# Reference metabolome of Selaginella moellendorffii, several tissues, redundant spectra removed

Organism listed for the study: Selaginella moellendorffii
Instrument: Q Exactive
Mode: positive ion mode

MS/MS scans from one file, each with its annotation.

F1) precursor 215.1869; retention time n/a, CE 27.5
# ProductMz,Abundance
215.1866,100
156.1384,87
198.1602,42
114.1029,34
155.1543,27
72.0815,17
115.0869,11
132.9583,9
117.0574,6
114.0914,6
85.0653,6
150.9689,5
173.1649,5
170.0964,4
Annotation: C10H23N4O+; most likely C10H22N4O as [M+H]+. No structure assigned.
Peaks:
215.1866 = precursor
198.1602 = C10H20N3O+
173.1649 = C9H21N2O+
156.1384 = C9H18NO+
155.1543 = C9H19N2+
115.0869 = C5H11N2O+
114.1029 = C5H12N3+
114.0914 = C6H12NO+
85.0653 = C5H9O+
72.0815 = C4H10N+
Ranked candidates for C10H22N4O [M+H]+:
CC(C)CC(=O)NCCCCNC(=N)N (in silico) 10%
N-[4-(diaminomethylideneamino)butyl]pentanamide, CCCCC(=O)NCCCCNC(=N)N (in silico) 3%
none of these 87%

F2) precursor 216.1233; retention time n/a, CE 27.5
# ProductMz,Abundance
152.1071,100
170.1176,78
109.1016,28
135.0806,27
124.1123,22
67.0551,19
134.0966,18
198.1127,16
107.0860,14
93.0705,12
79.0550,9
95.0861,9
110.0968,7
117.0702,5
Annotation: C10H18NO4+; most likely C10H17NO4 as [M+H]+. No structure assigned. Class: Carboxylic acids and derivatives.
Peaks:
198.1127 = C10H16NO3+
170.1176 = C9H16NO2+
152.1071 = C9H14NO+
135.0806 = C9H11O+
134.0966 = C9H12N+
124.1123 = C8H14N+
117.0702 = C9H9+
110.0968 = C7H12N+
109.1016 = C8H13+
107.0860 = C8H11+
95.0861 = C7H11+
93.0705 = C7H9+
79.0550 = C6H7+
67.0551 = C5H7+

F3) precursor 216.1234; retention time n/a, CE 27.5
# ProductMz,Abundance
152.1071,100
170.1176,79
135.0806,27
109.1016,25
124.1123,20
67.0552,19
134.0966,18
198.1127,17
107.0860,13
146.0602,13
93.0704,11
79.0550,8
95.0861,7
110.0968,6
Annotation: C10H18NO4+; most likely C10H17NO4 as [M+H]+. No structure assigned. Class: Carboxylic acids and derivatives.
Peaks:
198.1127 = C10H16NO3+
170.1176 = C9H16NO2+
152.1071 = C9H14NO+
146.0602 = C9H8NO+
135.0806 = C9H11O+
134.0966 = C9H12N+
124.1123 = C8H14N+
110.0968 = C7H12N+
109.1016 = C8H13+
107.0860 = C8H11+
95.0861 = C7H11+
93.0704 = C7H9+
79.0550 = C6H7+
67.0552 = C5H7+

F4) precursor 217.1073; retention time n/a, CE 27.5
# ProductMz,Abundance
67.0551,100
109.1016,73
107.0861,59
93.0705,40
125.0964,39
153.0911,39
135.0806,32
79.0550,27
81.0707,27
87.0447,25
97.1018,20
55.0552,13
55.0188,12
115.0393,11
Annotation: C10H17O5+; most likely C10H16O5 as [M+H]+. No structure assigned.
Peaks:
153.0911 = C9H13O2+
135.0806 = C9H11O+
125.0964 = C8H13O+
115.0393 = C5H7O3+
109.1016 = C8H13+
107.0861 = C8H11+
97.1018 = C7H13+
93.0705 = C7H9+
87.0447 = C4H7O2+
81.0707 = C6H9+
79.0550 = C6H7+
67.0551 = C5H7+
55.0552 = C4H7+
55.0188 = C3H3O+
Ranked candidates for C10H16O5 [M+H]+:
2-oxodecanedioic acid, O=C(O)CCCCCCCC(=O)C(=O)O (in silico) 13%
none of these 87%

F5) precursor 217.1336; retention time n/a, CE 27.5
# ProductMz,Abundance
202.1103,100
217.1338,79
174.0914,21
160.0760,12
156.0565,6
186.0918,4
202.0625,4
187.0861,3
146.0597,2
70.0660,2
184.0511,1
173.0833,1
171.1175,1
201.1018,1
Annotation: Ion formula C13H17N2O+; adduct and structure open.
Peaks:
217.1338 = precursor
202.1103 = C12H14N2O+•
186.0918 = C12H12NO+
174.0914 = C11H12NO+
160.0760 = C10H10NO+
